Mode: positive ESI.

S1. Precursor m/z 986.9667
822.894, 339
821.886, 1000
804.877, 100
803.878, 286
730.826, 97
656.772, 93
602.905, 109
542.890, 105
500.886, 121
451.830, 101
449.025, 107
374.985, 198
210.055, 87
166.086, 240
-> Unknown. Eluted at 69 s.

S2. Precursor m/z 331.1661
167.089, 105
166.086, 1000 C9H12NO2+ (loss of C9H11NO2)
149.059, 27
131.050, 24
121.084, 46
120.081, 693 C8H10N+
-> The ion is C18H23N2O4+. Eluted at 66 s.

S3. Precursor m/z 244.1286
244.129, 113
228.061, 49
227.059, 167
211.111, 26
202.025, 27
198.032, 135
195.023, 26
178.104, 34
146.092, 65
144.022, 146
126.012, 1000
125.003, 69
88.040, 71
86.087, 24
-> No confident match or formula. Eluted at 51 s.

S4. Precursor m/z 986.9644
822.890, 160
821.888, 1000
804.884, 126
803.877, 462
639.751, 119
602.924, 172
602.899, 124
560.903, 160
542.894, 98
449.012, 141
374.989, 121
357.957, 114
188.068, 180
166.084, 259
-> Unknown. Eluted at 68 s.

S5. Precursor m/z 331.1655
167.090, 104
166.086, 1000 C9H12NO2+ (loss of C9H11NO2)
149.060, 27
121.084, 48
120.081, 658 C8H10N+
-> The ion is C18H23N2O4+. Likely class: Carboxylic acids and derivatives. Eluted at 64 s.

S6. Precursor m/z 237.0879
237.086, 310 C11H13N2O4+ (precursor)
219.076, 60 C11H11N2O3+ (loss of H2O)
204.052, 25
147.062, 110
146.060, 1000 C9H8NO+ (loss of C2H5NO3)
132.106, 26
128.050, 77 C9H6N+ (loss of C2H7NO4)
-> The ion is C11H13N2O4+. Eluted at 35 s.
Possible structures for C11H12N2O4 [M+H]+ (probability): 34% 3-(3-hydroxy-2-oxo-2,3-dihydro-1H-indol-3-yl)-alanine, NC(CC1(O)C(=O)Nc2ccccc21)C(=O)O; 6% O=C(O)C(Cc1c[nH]c2ccc(O)cc12)NO; 4% Formylkynurenine, NC(CC(=O)c1ccccc1NC=O)C(=O)O; 56% something else

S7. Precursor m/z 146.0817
146.080, 371 C6H12NO3+ (precursor)
129.109, 30
128.108, 62
128.069, 202
120.079, 35
112.111, 33
110.060, 43 C6H8NO+ (loss of 2 H2O)
104.071, 339 C4H10NO2+ (loss of C2H2O)
102.053, 43
101.076, 38
100.076, 385 C5H10NO+ (loss of CH2O2)
90.055, 447 C3H8NO2+ (loss of C3H4O)
86.096, 30
76.039, 1000 C2H6NO2+ (loss of C4H6O)
-> C6H12NO3+; most likely C6H11NO3 as [M+H]+. No structure assigned. Likely class: Carboxylic acids and derivatives. Eluted at 60 s.
Possible structures for C6H11NO3 [M+H]+ (probability): 16% N-Isobutyrylglycine, CC(C)C(=O)NCC(=O)O; 7% N-butyrylglycine, CCCC(=O)NCC(=O)O; 77% something else

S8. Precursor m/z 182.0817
182.082, 568 C9H12NO3+ (precursor)
166.057, 39
165.054, 871 C9H9O3+ (loss of NH3)
163.087, 39
147.046, 99
137.080, 39
136.075, 1000 C8H10NO+ (loss of CH2O2)
123.043, 398 C7H7O2+ (loss of C2H5NO)
120.053, 22
119.050, 191 C8H7O+ (loss of CH5NO2)
91.054, 64 C7H7+ (loss of C2H5NO3)
-> C9H11NO3, seen as [M+H]+. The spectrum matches Tyrosine, NC(Cc1ccc(O)cc1)C(=O)O (MSI level 2). A positional isomer or stereoisomer could give the same spectrum. Class: Carboxylic acids and derivatives. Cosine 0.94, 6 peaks. Eluted at 31 s.

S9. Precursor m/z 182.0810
182.082, 640 C9H12NO3+ (precursor)
166.058, 28
165.055, 875 C9H9O3+ (loss of NH3)
147.043, 107
137.077, 30
136.076, 1000 C8H10NO+ (loss of CH2O2)
123.044, 245 C7H7O2+ (loss of C2H5NO)
119.049, 145 C8H7O+ (loss of CH5NO2)
-> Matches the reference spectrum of Tyrosine. Formula C9H11NO3, ion [M+H]+, structure NC(Cc1ccc(O)cc1)C(=O)O. Stereochemistry is not determined. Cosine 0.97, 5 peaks. Eluted at 35 s.

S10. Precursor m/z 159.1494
159.149, 1000 C8H19N2O+ (precursor)
142.123, 245 C8H16NO+ (loss of NH3)
103.123, 23 C5H15N2+ from *NCCCCCN
87.101, 15
86.096, 246 C5H12N+ from *CCCCCN
86.060, 41 C4H8NO+ from *CNC(=O)CC
-> [M+H]+ of C8H18N2O: C3:0 Cadaverine, CCC(=O)NCCCCCN. Eluted at 31 s.
Possible structures for C8H18N2O [M+H]+ (probability): 97% C3:0 Cadaverine, CCC(=O)NCCCCCN; 3% something else

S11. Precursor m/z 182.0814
182.081, 578 C9H12NO3+ (precursor)
166.058, 50
165.055, 918 C9H9O3+ (loss of NH3)
147.044, 93 C9H7O2+ (loss of H2O + NH3)
137.080, 49
136.076, 1000 C8H10NO+ (loss of CH2O2)
123.044, 203 C7H7O2+ (loss of C2H5NO)
119.049, 149 C8H7O+ (loss of CH5NO2)
-> [M+H]+, C9H11NO3, NC(Cc1ccc(O)cc1)C(=O)O, Tyrosine [level 2] Stereochemistry is not determined. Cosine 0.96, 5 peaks. Eluted at 34 s.

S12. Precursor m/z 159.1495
159.149, 1000 C8H19N2O+ (precursor)
143.126, 11
142.123, 241 C8H16NO+ (loss of NH3)
103.124, 14
87.100, 6
86.096, 252 C5H12N+ from *CCCCCN
86.060, 36 C4H8NO+ from *CNC(=O)CC
-> [M+H]+ of C8H18N2O: C3:0 Cadaverine, CCC(=O)NCCCCCN. Likely class: Carboxylic acids and derivatives. Eluted at 32 s.
Possible structures for C8H18N2O [M+H]+ (probability): 98% C3:0 Cadaverine, CCC(=O)NCCCCCN; 2% something else

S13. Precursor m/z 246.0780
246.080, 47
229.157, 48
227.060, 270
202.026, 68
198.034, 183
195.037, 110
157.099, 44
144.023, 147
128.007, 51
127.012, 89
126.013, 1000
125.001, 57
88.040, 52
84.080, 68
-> Unknown. Eluted at 47 s.

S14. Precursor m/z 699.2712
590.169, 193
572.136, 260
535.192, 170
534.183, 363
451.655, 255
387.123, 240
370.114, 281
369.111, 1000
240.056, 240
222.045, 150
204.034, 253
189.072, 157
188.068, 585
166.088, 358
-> Unknown. Eluted at 69 s.

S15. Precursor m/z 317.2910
160.152, 104
159.150, 1000 C8H19N2O+ (loss of C8H18N2O)
142.123, 128 C8H16NO+ (loss of C8H21N3O)
86.097, 21
-> The ion is C16H37N4O2+. Eluted at 43 s.

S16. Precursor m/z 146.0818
146.082, 589 C6H12NO3+ (precursor)
130.085, 136
129.113, 71
128.102, 148
128.070, 177 C6H10NO2+ (loss of H2O)
128.050, 59
118.942, 43
118.087, 57 C5H12NO2+ (loss of CO)
111.044, 42 C6H7O2+ (loss of H2O + NH3)
103.048, 52
100.074, 148
90.055, 1000 C3H8NO2+ (loss of C3H4O)
86.096, 73
76.039, 483 C2H6NO2+ (loss of C4H6O)
-> C6H12NO3+; most likely C6H11NO3 as [M+H]+. No structure assigned. Likely class: Carboxylic acids and derivatives. Eluted at 53 s.
Possible structures for C6H11NO3 [M+H]+ (probability): 16% N-Isobutyrylglycine, CC(C)C(=O)NCC(=O)O; 7% N-butyrylglycine, CCCC(=O)NCC(=O)O; 77% something else

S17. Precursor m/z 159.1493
159.149, 1000 C8H19N2O+ (precursor)
143.126, 11
142.123, 233 C8H16NO+ (loss of NH3)
103.123, 27 C5H15N2+ from *NCCCCCN
86.096, 224 C5H12N+ from *CCCCCN
86.060, 25 C4H8NO+ from *CNC(=O)CC
-> [M+H]+ of C8H18N2O: C3:0 Cadaverine, CCC(=O)NCCCCCN. Eluted at 34 s.
Possible structures for C8H18N2O [M+H]+ (probability): 97% C3:0 Cadaverine, CCC(=O)NCCCCCN; 3% something else

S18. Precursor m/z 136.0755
136.075, 1000 C8H10NO+ (precursor)
120.056, 30 C8H8O+•
119.049, 159 C8H7O+ (loss of NH3)
118.063, 18
109.060, 20
107.048, 15
107.025, 12
92.057, 10
91.054, 158 C7H7+ (loss of CH3NO)
87.098, 81
86.094, 28
-> The ion is C8H10NO+. Possibly formed in the source. Eluted at 34 s.

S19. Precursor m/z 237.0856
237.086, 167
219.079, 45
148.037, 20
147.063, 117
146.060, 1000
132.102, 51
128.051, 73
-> No annotation. Eluted at 37 s.

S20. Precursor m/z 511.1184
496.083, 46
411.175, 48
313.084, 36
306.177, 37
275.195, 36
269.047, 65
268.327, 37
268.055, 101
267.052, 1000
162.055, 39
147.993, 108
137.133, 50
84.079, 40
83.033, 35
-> Not annotated. Eluted at 56 s.

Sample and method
Organism: Homo sapiens
Instrument: maXis impact HD
Study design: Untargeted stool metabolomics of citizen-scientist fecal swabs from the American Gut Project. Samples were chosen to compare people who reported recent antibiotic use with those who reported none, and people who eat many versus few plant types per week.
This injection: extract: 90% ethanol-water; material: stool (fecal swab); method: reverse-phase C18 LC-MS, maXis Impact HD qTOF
Title: American Gut Phase 1 - Metabolomics
